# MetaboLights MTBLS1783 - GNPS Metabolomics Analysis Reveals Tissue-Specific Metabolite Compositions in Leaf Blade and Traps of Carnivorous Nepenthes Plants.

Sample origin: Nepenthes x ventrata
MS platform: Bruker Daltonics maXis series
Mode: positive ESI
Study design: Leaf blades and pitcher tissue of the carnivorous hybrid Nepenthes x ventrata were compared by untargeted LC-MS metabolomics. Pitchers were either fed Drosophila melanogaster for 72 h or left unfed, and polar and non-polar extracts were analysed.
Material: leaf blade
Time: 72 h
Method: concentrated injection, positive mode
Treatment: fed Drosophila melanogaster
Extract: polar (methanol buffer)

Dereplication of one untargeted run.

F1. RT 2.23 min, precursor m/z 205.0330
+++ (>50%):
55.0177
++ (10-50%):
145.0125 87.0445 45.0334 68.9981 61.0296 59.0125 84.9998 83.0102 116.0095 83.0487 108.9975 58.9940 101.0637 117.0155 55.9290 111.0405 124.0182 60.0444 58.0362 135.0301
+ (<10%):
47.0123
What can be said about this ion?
Ion formula C7H9O7+; adduct and structure open.
Fragment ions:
  45.0334 = C2H5O+
  47.0123 = CH3O2+
  55.0177 = C3H3O+
  59.0125 = C2H3O2+
  83.0487 = C5H7O+
  87.0445 = C4H7O2+
  145.0125 = C5H5O5+

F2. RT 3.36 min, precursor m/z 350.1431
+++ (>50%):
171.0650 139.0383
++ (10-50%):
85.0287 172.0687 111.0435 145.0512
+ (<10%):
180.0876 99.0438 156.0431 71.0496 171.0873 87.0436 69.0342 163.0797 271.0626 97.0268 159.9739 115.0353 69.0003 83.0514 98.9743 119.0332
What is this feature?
C14H24NO9+; most likely C14H20O9 as [M+NH4]+. No structure assigned. Likely class: Organooxygen compounds.
Chance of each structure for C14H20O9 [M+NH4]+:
  0.23 Koaburaside, COc1cc(OC2OC(CO)C(O)C(O)C2O)cc(OC)c1O
  0.10 Leonuriside A, COc1cc(O)cc(OC)c1OC1OC(CO)C(O)C(O)C1O
  0.05 COc1ccc(O)c(OC2OC(CO)C(O)C(O)C2O)c1OC
  0.62 none of these
Fragment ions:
  69.0342 = C4H5O+
  71.0496 = C4H7O+
  85.0287 = C4H5O2+
  87.0436 = C4H7O2+
  99.0438 = C5H7O2+
  111.0435 = C6H7O2+
  139.0383 = C7H7O3+
  156.0431 = C10H6NO+
  171.0650 = C8H11O4+

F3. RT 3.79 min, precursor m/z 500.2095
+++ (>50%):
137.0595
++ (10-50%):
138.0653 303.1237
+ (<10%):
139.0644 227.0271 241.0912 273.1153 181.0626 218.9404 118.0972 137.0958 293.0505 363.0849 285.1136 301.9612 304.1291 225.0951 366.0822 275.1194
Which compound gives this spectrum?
C23H34NO11+; most likely C23H30O11 as [M+NH4]+. No structure assigned.
Chance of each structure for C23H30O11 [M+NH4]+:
  0.12 Hovetrichoside A, COc1cc(C(CO)C(OC2OC(CO)C(O)C(O)C2O)c2ccc(O)c(OC)c2)ccc1O
  0.11 COc1cc(C(CO)C(O)c2ccc(OC3OC(CO)C(O)C(O)C3O)c(OC)c2)ccc1O
  0.77 none of these
Fragment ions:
  137.0595 = C8H9O2+
  241.0912 = C8H17O8+
  303.1237 = C17H19O5+

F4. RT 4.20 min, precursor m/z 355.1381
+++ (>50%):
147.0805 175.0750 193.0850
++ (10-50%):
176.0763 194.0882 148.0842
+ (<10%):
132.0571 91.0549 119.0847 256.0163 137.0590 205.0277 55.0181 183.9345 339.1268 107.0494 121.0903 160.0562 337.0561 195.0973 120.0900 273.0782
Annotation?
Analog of 2-Acetyl-5-hydroxy-3-methylphenyl beta-D-glucopyranoside (CC(=O)c1c(C)cc(O)cc1OC1OC(CO)C(O)C(O)C1O); mass difference +26.0157, +C2H2. Ion C17H23O8+, neutral C17H22O8. Suggests C2H2 more (two carbons and a double bond). The formula is firmer than the structure.
Fragment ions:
  91.0549 = C7H7+
  107.0494 = C7H7O+
  119.0847 = C9H11+
  147.0805 = C10H11O+
  175.0750 = C11H11O2+
  193.0850 = C11H13O3+

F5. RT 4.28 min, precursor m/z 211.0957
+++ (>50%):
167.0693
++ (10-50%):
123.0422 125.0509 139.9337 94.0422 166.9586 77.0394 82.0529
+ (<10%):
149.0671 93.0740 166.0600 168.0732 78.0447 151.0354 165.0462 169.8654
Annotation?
Ion formula C11H15O4+; adduct and structure open. Possibly formed in the source.
Fragment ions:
  77.0394 = C6H5+
  167.0693 = C9H11O3+

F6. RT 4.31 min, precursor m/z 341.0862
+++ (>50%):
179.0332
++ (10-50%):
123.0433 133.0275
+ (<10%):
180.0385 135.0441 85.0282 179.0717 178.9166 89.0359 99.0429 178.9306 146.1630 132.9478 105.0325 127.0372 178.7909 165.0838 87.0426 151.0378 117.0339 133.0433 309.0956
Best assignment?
Tentative: Esculin (C15H16O9, [M+H]+), C1(O)C(CO)OC(Oc2cc3ccc(=O)oc3cc2O)C(O)C1O, or a close isomer. Ambiguous: Daphnetin-8-glucoside (O=c1ccc2ccc(O)c(OC3OC(CO)C(O)C(O)C3O)c2o1) fits too. Compound class: Coumarins and derivatives.
Fragment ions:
  85.0282 = C4H5O2+
  105.0325 = C7H5O+
  123.0433 = C7H7O2+
  133.0275 = C8H5O2+
  135.0441 = C8H7O2+
  151.0378 = C8H7O3+
  179.0332 = C9H7O4+

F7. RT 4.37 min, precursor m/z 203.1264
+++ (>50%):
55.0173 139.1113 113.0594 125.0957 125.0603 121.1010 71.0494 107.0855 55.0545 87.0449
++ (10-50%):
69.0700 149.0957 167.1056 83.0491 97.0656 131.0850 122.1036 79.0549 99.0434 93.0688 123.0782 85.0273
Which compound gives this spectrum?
Ion formula C10H19O4+; adduct and structure open.
Fragment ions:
  55.0173 = C3H3O+
  55.0545 = C4H7+
  69.0700 = C5H9+
  71.0494 = C4H7O+
  79.0549 = C6H7+
  83.0491 = C5H7O+
  85.0273 = C4H5O2+
  87.0449 = C4H7O2+
  93.0688 = C7H9+
  97.0656 = C6H9O+
  99.0434 = C5H7O2+
  107.0855 = C8H11+
  113.0594 = C6H9O2+
  121.1010 = C9H13+
  125.0603 = C7H9O2+
  125.0957 = C8H13O+
  131.0850 = C10H11+
  139.1113 = C9H15O+
  149.0957 = C10H13O+
  167.1056 = C10H15O2+

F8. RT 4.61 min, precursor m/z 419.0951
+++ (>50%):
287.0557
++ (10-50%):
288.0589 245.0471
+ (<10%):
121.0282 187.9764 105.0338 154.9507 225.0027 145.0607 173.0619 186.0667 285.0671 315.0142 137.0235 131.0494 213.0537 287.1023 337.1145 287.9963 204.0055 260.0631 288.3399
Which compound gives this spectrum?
Ion formula C20H19O10+; adduct and structure open. Likely class: Flavonoids.
Fragment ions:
  105.0338 = C7H5O+
  121.0282 = C7H5O2+
  131.0494 = C9H7O+
  137.0235 = C7H5O3+
  213.0537 = C13H9O3+
  225.0027 = C9H5O7+
  287.0557 = C15H11O6+
